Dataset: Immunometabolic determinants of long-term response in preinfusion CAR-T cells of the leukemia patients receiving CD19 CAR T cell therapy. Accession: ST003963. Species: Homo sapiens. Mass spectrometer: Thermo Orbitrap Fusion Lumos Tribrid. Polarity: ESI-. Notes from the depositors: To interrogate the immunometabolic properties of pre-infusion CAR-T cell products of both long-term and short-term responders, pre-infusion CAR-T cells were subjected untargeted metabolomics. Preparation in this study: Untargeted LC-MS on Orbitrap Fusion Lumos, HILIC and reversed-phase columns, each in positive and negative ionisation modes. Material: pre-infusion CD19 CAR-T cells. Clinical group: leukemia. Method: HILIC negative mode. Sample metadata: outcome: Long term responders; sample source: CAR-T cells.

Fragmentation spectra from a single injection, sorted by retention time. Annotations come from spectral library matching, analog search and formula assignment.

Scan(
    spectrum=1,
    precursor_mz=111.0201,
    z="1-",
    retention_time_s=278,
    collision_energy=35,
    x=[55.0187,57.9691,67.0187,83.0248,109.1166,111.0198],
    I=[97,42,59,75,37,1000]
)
Ion formula C4H3N2O2-; adduct and structure open. Estimated probability 0.98.
Peak formulas, by exact mass: 55.0187 C3H3O- (CN2O lost); 83.0248 C3H3N2O- (CO lost); 111.0198 C4H3N2O2- precursor

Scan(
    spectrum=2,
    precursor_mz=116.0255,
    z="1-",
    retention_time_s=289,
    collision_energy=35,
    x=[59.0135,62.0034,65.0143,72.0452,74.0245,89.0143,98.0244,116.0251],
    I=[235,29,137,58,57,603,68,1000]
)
Likely formula C6H3N3 ([M-H]-, ion C6H2N3-). Estimated probability 0.98.
Chance of each structure for C6H3N3 [M-H]-: prop-2-ene-1,1,3-tricarbonitrile, N#CC=CC(C#N)C#N: 0.12; 1H-pyrrole-3,4-dicarbonitrile, N#Cc1c[nH]cc1C#N: 0.11; 1H-pyrrole-2,4-dicarbonitrile, N#Cc1c[nH]c(C#N)c1: 0.03; other: 0.74
Peak formulas, by exact mass: 62.0034 C4N- (C2H2N2 lost); 116.0251 C6H2N3- precursor

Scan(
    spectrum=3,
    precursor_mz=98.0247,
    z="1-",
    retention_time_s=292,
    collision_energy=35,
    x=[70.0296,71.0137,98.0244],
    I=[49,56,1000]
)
Likely formula C4H5NO2 ([M-H]-, ion C4H4NO2-). Estimated probability 0.93.
Chance of each structure for C4H5NO2 [M-H]-: Succinimide, O=C1CCC(=O)N1: 0.10; other: 0.90
Peak formulas, by exact mass: 70.0296 C3H4NO- (CO lost); 71.0137 C3H3O2- (HCN lost); 98.0244 C4H4NO2- precursor

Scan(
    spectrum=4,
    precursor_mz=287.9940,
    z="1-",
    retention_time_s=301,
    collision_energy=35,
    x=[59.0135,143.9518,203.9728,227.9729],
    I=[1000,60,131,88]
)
No confident match or formula.

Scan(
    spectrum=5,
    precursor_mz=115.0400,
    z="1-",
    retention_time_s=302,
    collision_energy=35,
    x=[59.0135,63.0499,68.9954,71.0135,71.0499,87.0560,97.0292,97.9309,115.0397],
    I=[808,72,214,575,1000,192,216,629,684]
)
Ion formula C5H7O3-; adduct and structure open. Estimated probability 1.00.
Peak formulas, by exact mass: 59.0135 C2H3O2- (C3H4O lost); 71.0135 C3H3O2- (C2H4O lost); 71.0499 C4H7O- (CO2 lost); 97.0292 C5H5O2- (H2O lost); 115.0397 C5H7O3- precursor

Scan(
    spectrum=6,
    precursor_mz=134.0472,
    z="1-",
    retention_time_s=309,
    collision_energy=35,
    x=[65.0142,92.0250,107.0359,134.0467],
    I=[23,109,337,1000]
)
Ion formula C5H4N5-; adduct and structure open. Estimated probability 1.00.
Peak formulas, by exact mass: 65.0142 C3HN2- (C2H3N3 lost); 92.0250 C4H2N3- (CH2N2 lost); 107.0359 C4H3N4- (HCN lost); 134.0467 C5H4N5- precursor

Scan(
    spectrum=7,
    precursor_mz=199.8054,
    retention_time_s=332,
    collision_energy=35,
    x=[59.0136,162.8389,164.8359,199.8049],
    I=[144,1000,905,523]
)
No annotation.

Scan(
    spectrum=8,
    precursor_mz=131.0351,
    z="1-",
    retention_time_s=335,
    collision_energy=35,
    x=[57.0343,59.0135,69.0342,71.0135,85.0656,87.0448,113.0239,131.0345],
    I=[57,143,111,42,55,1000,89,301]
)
Level 2: Glutaric acid | C5H8O4 | [M-H]- | O=C(O)CCCC(=O)O.
Peak formulas, by exact mass: 59.0135 C2H3O2- acetate or sugar cross-ring ion; 69.0342 C4H5O- (CH2O3 lost); 71.0135 C3H3O2- (C2H4O2 lost); 87.0448 C4H7O2- (CO2 lost); 113.0239 C5H5O3- (H2O lost); 131.0345 C5H7O4- precursor

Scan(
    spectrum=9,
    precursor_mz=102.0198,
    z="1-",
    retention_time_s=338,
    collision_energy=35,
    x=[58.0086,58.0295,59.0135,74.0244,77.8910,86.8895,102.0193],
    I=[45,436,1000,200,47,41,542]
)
Likely formula C3H5NO3 ([M-H]-, ion C3H4NO3-). Estimated probability 0.97.
Chance of each structure for C3H5NO3 [M-H]-: N-formyl-N-hydroxyacetamide, CC(=O)N(O)C=O: 0.15; N-formylglycine, O=CNCC(=O)O: 0.09; 3-hydroxy-2-oxopropanamide, NC(=O)C(=O)CO (in silico): 0.03; other: 0.73
Peak formulas, by exact mass: 58.0295 C2H4NO- (CO2 lost); 59.0135 C2H3O2- (HNCO lost); 74.0244 C2H4NO2- (CO lost); 102.0193 C3H4NO3- precursor

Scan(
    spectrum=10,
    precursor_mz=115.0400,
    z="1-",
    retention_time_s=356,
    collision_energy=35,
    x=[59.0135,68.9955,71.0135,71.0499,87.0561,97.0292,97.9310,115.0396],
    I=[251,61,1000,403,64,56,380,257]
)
Ion formula C5H7O3-; adduct and structure open. Estimated probability 1.00.
Peak formulas, by exact mass: 59.0135 C2H3O2- (C3H4O lost); 71.0135 C3H3O2- (C2H4O lost); 71.0499 C4H7O- (CO2 lost); 97.0292 C5H5O2- (H2O lost); 115.0396 C5H7O3- precursor

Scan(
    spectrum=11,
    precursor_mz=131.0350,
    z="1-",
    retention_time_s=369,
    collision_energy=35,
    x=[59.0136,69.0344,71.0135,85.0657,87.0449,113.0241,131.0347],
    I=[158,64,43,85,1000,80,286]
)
Neutral formula C5H8O4 ([M-H]-); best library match Glutaric acid, SMILES O=C(O)CCCC(=O)O. Alternative with the same formula: Methylsuccinic acid (CC(CC(=O)O)C(=O)O).
Peak formulas, by exact mass: 59.0136 C2H3O2- (C3H4O2 lost); 69.0344 C4H5O- (CH2O3 lost); 71.0135 C3H3O2- (C2H4O2 lost); 87.0449 C4H7O2- (CO2 lost); 113.0241 C5H5O3- (H2O lost); 131.0347 C5H7O4- precursor

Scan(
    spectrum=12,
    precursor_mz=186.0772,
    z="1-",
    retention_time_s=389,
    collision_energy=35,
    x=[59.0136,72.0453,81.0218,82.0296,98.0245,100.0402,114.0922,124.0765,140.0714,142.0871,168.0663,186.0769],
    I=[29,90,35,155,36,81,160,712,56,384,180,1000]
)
Ion formula C8H12NO4-; adduct and structure open. Estimated probability 1.00.
Peak formulas, by exact mass: 59.0136 C2H3O2- (C6H9NO2 lost); 72.0453 C3H6NO- (C5H6O3 lost); 82.0296 C4H4NO- (C4H8O3 lost); 98.0245 C4H4NO2- (C4H8O2 lost); 100.0402 C4H6NO2- (C4H6O2 lost); 114.0922 C6H12NO- (C2O3 lost); 124.0765 C7H10NO- (CH2O3 lost); 140.0714 C7H10NO2- (CH2O2 lost); 142.0871 C7H12NO2- (CO2 lost); 168.0663 C8H10NO3- (H2O lost); 186.0769 C8H12NO4- precursor

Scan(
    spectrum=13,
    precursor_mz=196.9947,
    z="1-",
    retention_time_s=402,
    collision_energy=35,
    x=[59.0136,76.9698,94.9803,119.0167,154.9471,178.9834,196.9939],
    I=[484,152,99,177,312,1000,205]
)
Ion C5H9O4S2-; neutral C5H10O4S2, RDBE 1; structure open.
Peak formulas, by exact mass: 59.0136 C2H3O2- (C3H6O2S2 lost); 76.9698 CHO2S- (C4H8O2S lost); 94.9803 CH3O3S- (C4H6OS lost); 119.0167 C4H7O2S- (CH2O2S lost); 154.9471 C2H3O4S2- (C3H6 lost); 178.9834 C5H7O3S2- (H2O lost); 196.9939 C5H9O4S2- precursor

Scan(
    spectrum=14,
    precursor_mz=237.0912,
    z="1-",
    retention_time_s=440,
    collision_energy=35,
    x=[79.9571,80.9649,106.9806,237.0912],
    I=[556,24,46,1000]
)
4-(2-Hydroxyethyl)-1-piperazineethanesulfonic acid, C8H18N2O4S, [M-H]-, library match (level 2). SMILES O=S(=O)(O)CCN1CCN(CCO)CC1.
Peak formulas, by exact mass: 80.9649 HO3S- (C8H16N2O lost); 106.9806 C2H3O3S- (C6H14N2O lost); 237.0912 C8H17N2O4S- precursor

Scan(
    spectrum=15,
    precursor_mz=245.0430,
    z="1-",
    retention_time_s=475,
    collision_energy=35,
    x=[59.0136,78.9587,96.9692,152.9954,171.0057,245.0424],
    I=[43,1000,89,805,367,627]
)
Ion formula C6H14O8P-; adduct and structure open. Estimated probability 1.00.
Peak formulas, by exact mass: 59.0136 C2H3O2- (C4H11O6P lost); 78.9587 O3P- (C6H14O5 lost); 96.9692 H2O4P- (C6H12O4 lost); 152.9954 C3H6O5P- (C3H8O3 lost); 171.0057 C3H8O6P- (C3H6O2 lost); 245.0424 C6H14O8P- precursor

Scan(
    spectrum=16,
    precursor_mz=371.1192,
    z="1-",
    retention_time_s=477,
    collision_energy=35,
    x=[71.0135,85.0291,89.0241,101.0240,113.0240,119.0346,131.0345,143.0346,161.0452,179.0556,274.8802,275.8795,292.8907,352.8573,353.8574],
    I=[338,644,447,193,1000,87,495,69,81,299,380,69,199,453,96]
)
Ion formula C13H23O12-; adduct and structure open. Estimated probability 0.99.
Peak formulas, by exact mass: 71.0135 C3H3O2-; 85.0291 C4H5O2-; 89.0241 C3H5O3-; 101.0240 C4H5O3-; 113.0240 C5H5O3-; 119.0346 C4H7O4-; 131.0345 C5H7O4-; 143.0346 C6H7O4-; 161.0452 C6H9O5-; 179.0556 C6H11O6- (C7H12O6 lost)

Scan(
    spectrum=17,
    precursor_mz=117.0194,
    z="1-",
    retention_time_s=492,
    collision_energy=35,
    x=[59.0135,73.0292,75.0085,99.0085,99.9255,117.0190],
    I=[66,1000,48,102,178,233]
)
Likely formula C4H6O4 ([M-H]-, ion C4H5O4-). Estimated probability 0.97.
Chance of each structure for C4H6O4 [M-H]-: Succinic acid, O=C(O)CCC(=O)O: 0.37; other: 0.63
Peak formulas, by exact mass: 59.0135 C2H3O2- (C2H2O2 lost); 73.0292 C3H5O2- (CO2 lost); 75.0085 C2H3O3- (C2H2O lost); 99.0085 C4H3O3- (H2O lost); 117.0190 C4H5O4- precursor

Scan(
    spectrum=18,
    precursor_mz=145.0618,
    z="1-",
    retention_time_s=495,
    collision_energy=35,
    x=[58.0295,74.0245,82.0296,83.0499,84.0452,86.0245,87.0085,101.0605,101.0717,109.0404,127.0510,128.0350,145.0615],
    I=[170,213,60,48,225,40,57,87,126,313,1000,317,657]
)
Neutral formula C5H10N2O3 ([M-H]-); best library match Glutamine, SMILES N=C(O)CCC(N)C(=O)O. Ambiguous: Ala-gly (CC(N)C(=O)NCC(=O)O) fits too.
Peak formulas, by exact mass: 58.0295 C2H4NO- (C3H5NO2 lost); 74.0245 C2H4NO2- (C3H5NO lost); 82.0296 C4H4NO- (CH5NO2 lost); 84.0452 C4H6NO- (CH3NO2 lost); 86.0245 C3H4NO2- (C2H5NO lost); 101.0717 C4H9N2O- (CO2 lost); 109.0404 C5H5N2O- (2 H2O lost); 127.0510 C5H7N2O2- (H2O lost); 128.0350 C5H6NO3- (NH3 lost); 145.0615 C5H9N2O3- precursor

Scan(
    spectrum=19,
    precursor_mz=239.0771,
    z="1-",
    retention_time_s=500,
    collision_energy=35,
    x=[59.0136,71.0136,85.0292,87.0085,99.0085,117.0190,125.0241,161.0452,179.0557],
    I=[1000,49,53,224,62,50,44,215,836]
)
Ion formula C8H15O8-; adduct and structure open. Estimated probability 1.00.
Peak formulas, by exact mass: 59.0136 C2H3O2- (C6H12O6 lost); 71.0136 C3H3O2- (C5H12O6 lost); 85.0292 C4H5O2- (C4H10O6 lost); 87.0085 C3H3O3- (C5H12O5 lost); 99.0085 C4H3O3- (C4H12O5 lost); 117.0190 C4H5O4- (C4H10O4 lost); 125.0241 C6H5O3- (C2H10O5 lost); 161.0452 C6H9O5- (C2H6O3 lost); 179.0557 C6H11O6- (C2H4O2 lost)

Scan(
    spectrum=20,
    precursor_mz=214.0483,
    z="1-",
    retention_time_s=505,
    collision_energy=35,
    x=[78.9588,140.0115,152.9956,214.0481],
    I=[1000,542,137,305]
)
Ion formula C5H13NO6P-; adduct and structure open. Estimated probability 1.00.
Peak formulas, by exact mass: 78.9588 O3P- (C5H13NO3 lost); 140.0115 C2H7NO4P- (C3H6O2 lost); 152.9956 C3H6O5P- (C2H7NO lost); 214.0481 C5H13NO6P- precursor
